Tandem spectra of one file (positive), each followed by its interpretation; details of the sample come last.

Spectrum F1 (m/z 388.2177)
very strong, 70-100% | 239.149 [C10H23O6+], 89.060 [C4H9O2+]
strong, 30-70% | 133.086
weak, 0-10% | 177.112 [C8H17O4+], 388.214, 151.097 [C6H15O4+], 195.123 [C8H19O5+], 353.123, 371.228, 353.085, 335.112
Assignment: Likely formula C15H30O10 ([M+NH4]+, ion C15H34NO10+). Retention 149 s.

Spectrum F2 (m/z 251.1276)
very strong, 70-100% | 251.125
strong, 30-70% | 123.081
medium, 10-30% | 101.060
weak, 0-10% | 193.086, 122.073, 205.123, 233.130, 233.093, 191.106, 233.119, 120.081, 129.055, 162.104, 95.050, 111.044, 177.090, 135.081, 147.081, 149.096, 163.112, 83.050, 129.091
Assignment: No confident match or formula. Retention 60 s.

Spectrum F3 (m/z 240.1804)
very strong, 70-100% | 195.123 [C8H19O5+]
strong, 30-70% | 89.060 [C4H9O2+], 133.086
weak, 0-10% | 90.064, 87.045 [C4H7O2+], 99.045 [C5H7O2+], 177.112 [C8H17O4+], 151.097 [C6H15O4+], 134.089, 159.065, 222.148, 127.039, 103.039, 107.071, 173.081, 141.055, 113.060
Assignment: Likely formula C10H22O5 ([M+NH4]+, ion C10H26NO5+). Likely class: Organooxygen compounds. Retention 68 s.
Possible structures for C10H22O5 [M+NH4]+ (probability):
3,6,9,12-Tetraoxatetradecan-1-ol, CCOCCOCCOCCOCCO: 0.43
other: 0.57

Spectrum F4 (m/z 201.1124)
very strong, 70-100% | 123.081
strong, 30-70% | 95.086 [C7H11+]
medium, 10-30% | 119.086 [C9H11+], 137.096, 183.102 [C10H15O3+]
weak, 0-10% | 165.091 [C10H13O2+], 201.111 [C10H17O4+ precursor], 103.039 [C4H7O3+], 121.101, 147.080, 109.101, 97.065
Assignment: Composition C10H17O4+; not identified further. Retention 148 s.

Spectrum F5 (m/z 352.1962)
very strong, 70-100% | 174.113 [C8H16NO3+]
strong, 30-70% | 160.097 [C7H14NO3+], 88.076 [C4H10NO+], 118.086 [C5H12NO2+]
medium, 10-30% | 112.076 [C6H10NO+], 98.060 [C5H8NO+], 320.170, 132.102 [C6H14NO2+], 192.122, 142.087 [C7H12NO2+], 335.121, 114.092 [C6H12NO+], 85.029 [C4H5O2+], 124.076 [C7H10NO+]
weak, 0-10% | 100.076 [C5H10NO+], 156.101 [C8H14NO2+], 334.129, 111.044 [C6H7O2+], 83.050 [C5H7O+], 84.081 [C5H10N+], 84.045 [C4H6NO+], 99.044 [C5H7O2+]
Assignment: Likely formula C15H29NO8 ([M+H]+, ion C15H30NO8+). Likely class: Organooxygen compounds. Retention 117 s.

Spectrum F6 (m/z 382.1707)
very strong, 70-100% | 138.055 [C7H8NO2+]
strong, 30-70% | 204.087 [C8H14NO5+], 126.055 [C6H8NO2+], 186.076 [C8H12NO4+], 144.066 [C6H10NO3+], 168.066 [C8H10NO3+]
medium, 10-30% | 84.045 [C4H6NO+], 98.061 [C5H8NO+]
weak, 0-10% | 96.045 [C5H6NO+], 111.044 [C6H7O2+], 97.029 [C5H5O2+], 83.050 [C5H7O+], 127.039, 109.029, 170.081, 190.108, 332.132, 270.098, 182.081
Assignment: Likely formula C15H27NO10 ([M+H]+, ion C15H28NO10+). Likely class: Organooxygen compounds. Retention 55 s.

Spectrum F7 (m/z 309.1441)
very strong, 70-100% | 309.145 [C15H21N2O5+ precursor], 123.081
strong, 30-70% | 291.134 [C15H19N2O4+]
medium, 10-30% | 169.086 [C9H13O3+], 109.065 [C7H9O+], 291.098
weak, 0-10% | 279.145, 292.121, 273.122, 263.139, 246.112, 81.071 [C6H9+], 124.076 [C7H10NO+], 141.091 [C8H13O2+], 122.071, 292.083, 111.044 [C6H7O2+], 126.022, 247.146, 127.075 [C7H11O2+], 249.123, 105.070 [C8H9+]
Assignment: Composition C15H21N2O5+; not identified further. Retention 135 s.

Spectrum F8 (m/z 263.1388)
very strong, 70-100% | 263.140 [C14H19N2O3+ precursor]
medium, 10-30% | 245.129 [C14H17N2O2+]
weak, 0-10% | 87.045 [C4H7O2+], 217.135 [C13H17N2O+], 245.094, 86.097 [C5H12N+], 123.081, 176.107 [C11H14NO+], 231.113 [C13H15N2O2+], 163.112 [C11H15O+], 149.096, 101.060 [C5H9O2+], 219.149 [C13H19N2O+], 246.113 [C14H16NO3+], 115.076 [C6H11O2+], 205.122, 97.065 [C6H9O+], 141.091 [C8H13O2+], 217.097 [C12H13N2O2+], 83.050 [C5H7O+], 218.118 [C13H16NO2+], 235.145 [C13H19N2O2+]
Assignment: Composition C14H19N2O3+; not identified further. Retention 161 s.

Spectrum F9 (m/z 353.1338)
very strong, 70-100% | 138.055 [C7H8NO2+]
strong, 30-70% | 309.145 [C15H21N2O5+], 335.123
medium, 10-30% | 353.131, 120.045 [C7H6NO+], 198.076 [C9H12NO4+], 307.128, 292.118, 96.045 [C5H6NO+]
weak, 0-10% | 219.114 [C12H15N2O2+], 336.110, 289.116, 335.161, 317.110, 246.112 [C14H16NO3+], 264.123 [C14H18NO4+], 223.108 [C11H15N2O3+], 291.134 [C15H19N2O4+], 318.098 [C16H16NO6+], 263.139 [C14H19N2O3+], 290.103 [C15H16NO5+], 124.076 [C7H10NO+]
Assignment: Composition C16H21N2O7+; not identified further. Retention 156 s.

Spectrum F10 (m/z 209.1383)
very strong, 70-100% | 103.076 [C5H11O2+], 123.081
strong, 30-70% | 89.060 [C4H9O2+]
medium, 10-30% | 133.086, 87.081 [C5H11O+], 149.096
weak, 0-10% | 191.119, 147.102 [C7H15O3+], 164.107, 93.070 [C7H9+], 109.065 [C7H9O+], 121.101, 107.086, 135.081, 163.076, 192.102, 167.106
Assignment: Likely formula C9H20O5 ([M+H]+, ion C9H21O5+). Retention 161 s.
Possible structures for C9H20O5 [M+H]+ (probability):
COCCOCCOCCOCCO: 0.30
other: 0.70

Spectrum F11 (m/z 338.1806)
very strong, 70-100% | 100.113 [C6H14N+], 160.097 [C7H14NO3+]
strong, 30-70% | 306.155
medium, 10-30% | 118.087 [C5H12NO2+], 146.081 [C6H12NO3+], 98.061 [C5H8NO+], 84.045 [C4H6NO+], 130.087 [C6H12NO2+]
weak, 0-10% | 142.087 [C7H12NO2+], 83.086 [C6H11+], 321.108, 128.071 [C6H10NO2+], 111.044 [C6H7O2+], 144.102 [C7H14NO2+], 88.076 [C4H10NO+], 87.045 [C4H7O2+], 100.076 [C5H10NO+], 102.056 [C4H8NO2+], 320.119, 110.060 [C6H8NO+], 85.029 [C4H5O2+], 321.144
Assignment: Likely formula C14H27NO8 ([M+H]+, ion C14H28NO8+). Retention 77 s.

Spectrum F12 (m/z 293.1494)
very strong, 70-100% | 293.150 [C15H21N2O4+ precursor]
medium, 10-30% | 275.139 [C15H19N2O3+]
weak, 0-10% | 123.081, 111.081 [C7H11O+], 275.103, 247.145 [C14H19N2O2+], 171.102 [C9H15O3+], 136.076 [C8H10NO+], 111.044 [C6H7O2+], 263.139, 231.149 [C14H19N2O+], 276.124 [C15H18NO4+], 113.060 [C6H9O2+], 135.092, 154.086 [C8H12NO2+], 257.128, 108.081 [C7H10N+], 93.070 [C7H9+], 135.080, 153.091 [C9H13O2+], 249.159, 149.096
Assignment: Likely formula C15H20N2O4 ([M+H]+, ion C15H21N2O4+). Retention 138 s.
Possible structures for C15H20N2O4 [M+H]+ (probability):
Epiderstatin, CC1CC(C)C(O)=NC1=CC(=O)CC1CC(=O)N=C(O)C1: 0.14
other: 0.86

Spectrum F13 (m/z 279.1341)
very strong, 70-100% | 279.135 [C14H19N2O4+ precursor]
strong, 30-70% | 123.081, 97.065 [C6H9O+]
medium, 10-30% | 261.123 [C14H17N2O3+], 139.075 [C8H11O2+], 99.045 [C5H7O2+]
weak, 0-10% | 219.057, 233.131, 157.086 [C8H13O3+], 262.108 [C14H16NO4+], 163.087 [C9H11N2O+], 135.081, 111.081 [C7H11O+], 235.144 [C13H19N2O2+], 136.076 [C8H10NO+], 216.103 [C13H14NO2+], 261.088, 261.165, 116.071 [C5H10NO2+], 247.107 [C13H15N2O3+], 243.115, 234.111
Assignment: Likely formula C14H18N2O4 ([M+H]+, ion C14H19N2O4+). Retention 130 s.

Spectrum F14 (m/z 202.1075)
very strong, 70-100% | 84.045 [C4H6NO+]
strong, 30-70% | 83.050 [C5H7O+], 98.061 [C5H8NO+], 126.055 [C6H8NO2+], 99.044 [C5H7O2+], 128.071 [C6H10NO2+], 140.071 [C7H10NO2+], 111.044 [C6H7O2+], 125.060 [C7H9O2+], 202.107 [C9H16NO4+ precursor], 142.086 [C7H12NO2+], 75.045 [C3H7O2+]
medium, 10-30% | 110.060 [C6H8NO+], 124.084, 170.081 [C8H12NO3+], 97.065 [C6H9O+], 111.055, 184.097 [C9H14NO3+], 152.070 [C8H10NO2+], 143.071 [C7H11O3+], 185.082 [C9H13O4+], 124.076 [C7H10NO+]
Assignment: Composition C9H16NO4+; not identified further. Retention 112 s.

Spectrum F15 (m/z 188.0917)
very strong, 70-100% | 84.045 [C4H6NO+]
strong, 30-70% | 85.029 [C4H5O2+], 128.071 [C6H10NO2+], 111.044 [C6H7O2+], 126.055 [C6H8NO2+], 83.050 [C5H7O+], 188.092 [C8H14NO4+ precursor]
medium, 10-30% | 170.081 [C8H12NO3+], 146.081 [C6H12NO3+], 129.055 [C6H9O3+], 110.060 [C6H8NO+], 86.061 [C4H8NO+]
weak, 0-10% | 82.066 [C5H8N+], 114.055 [C5H8NO2+], 130.086 [C6H12NO2+], 152.070 [C8H10NO2+], 87.045 [C4H7O2+], 98.060 [C5H8NO+], 100.076, 96.045, 97.029
Assignment: Composition C8H14NO4+; not identified further. Likely class: Organooxygen compounds. Retention 55 s.

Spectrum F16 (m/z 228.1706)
very strong, 70-100% | 228.173 [C11H22N3O2+ precursor], 186.149 [C10H20NO2+]
strong, 30-70% | 168.138 [C10H18NO+]
medium, 10-30% | 150.128 [C10H16N+]
weak, 0-10% | 210.160 [C11H20N3O+], 210.076, 107.086, 94.066, 182.081, 210.112, 125.096, 96.081, 81.070
Assignment: Best ion formula, uncertain: C11H22N3O2+. Retention 157 s.

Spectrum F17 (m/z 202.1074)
very strong, 70-100% | 84.045 [C4H6NO+]
strong, 30-70% | 75.045 [C3H7O2+], 99.045 [C5H7O2+], 202.107 [C9H16NO4+ precursor], 126.055 [C6H8NO2+]
medium, 10-30% | 142.086 [C7H12NO2+], 111.044 [C6H7O2+], 125.060 [C7H9O2+], 83.050 [C5H7O+], 98.061 [C5H8NO+], 128.071 [C6H10NO2+], 110.060 [C6H8NO+], 97.065 [C6H9O+], 124.076 [C7H10NO+], 140.071 [C7H10NO2+], 184.097 [C9H14NO3+], 143.070 [C7H11O3+], 85.029 [C4H5O2+], 100.076 [C5H10NO+], 143.034 [C6H7O4+], 152.071 [C8H10NO2+]
weak, 0-10% | 170.081 [C8H12NO3+]
Assignment: Composition C9H16NO4+; not identified further. Retention 79 s.

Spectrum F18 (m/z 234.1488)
very strong, 70-100% | 234.149 [C14H20NO2+ precursor]
medium, 10-30% | 97.065 [C6H9O+]
weak, 0-10% | 142.087 [C7H12NO2+], 99.045 [C5H7O2+], 202.108, 139.075 [C8H11O2+], 111.081 [C7H11O+], 125.060 [C7H9O2+], 128.071 [C6H10NO2+], 83.050 [C5H7O+], 184.097, 111.044 [C6H7O2+], 110.060 [C6H8NO+], 152.071 [C8H10NO2+], 210.950, 199.097, 98.061 [C5H8NO+], 181.086, 170.082, 160.096, 216.101, 124.076 [C7H10NO+]
Assignment: Composition C14H20NO2+; not identified further. Retention 93 s.

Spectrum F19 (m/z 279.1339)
very strong, 70-100% | 279.135 [C14H19N2O4+ precursor]
strong, 30-70% | 261.124 [C14H17N2O3+]
medium, 10-30% | 233.130 [C13H17N2O2+], 123.081, 163.087 [C9H11N2O+], 97.065 [C6H9O+]
weak, 0-10% | 147.092 [C9H11N2+], 139.075 [C8H11O2+], 99.044 [C5H7O2+], 163.111 [C11H15O+], 247.108 [C13H15N2O3+], 262.107, 219.057, 261.158, 216.102, 217.135 [C13H17N2O+], 235.144 [C13H19N2O2+], 234.112, 243.115, 124.076 [C7H10NO+], 135.081, 217.099
Assignment: Composition C14H19N2O4+; not identified further. Retention 156 s.

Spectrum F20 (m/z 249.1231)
very strong, 70-100% | 249.124 [C13H17N2O3+ precursor]
medium, 10-30% | 231.113 [C13H15N2O2+], 231.150
weak, 0-10% | 232.133, 135.081, 187.123 [C12H15N2+], 203.119 [C12H15N2O+], 214.123, 189.103 [C11H13N2O+], 205.134 [C12H17N2O+], 109.065 [C7H9O+], 172.099, 109.029 [C6H5O2+], 119.086 [C9H11+], 149.096, 123.081, 189.128, 231.076, 232.098 [C13H14NO3+], 105.070 [C8H9+], 158.097 [C11H12N+], 95.050 [C6H7O+]
Assignment: Composition C13H17N2O3+; not identified further. Retention 115 s.

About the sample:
Source given for the study: environmental samples
MS platform: Q Exactive
Material: seawater dissolved organic matter
Extract: PPL solid-phase extraction
Title: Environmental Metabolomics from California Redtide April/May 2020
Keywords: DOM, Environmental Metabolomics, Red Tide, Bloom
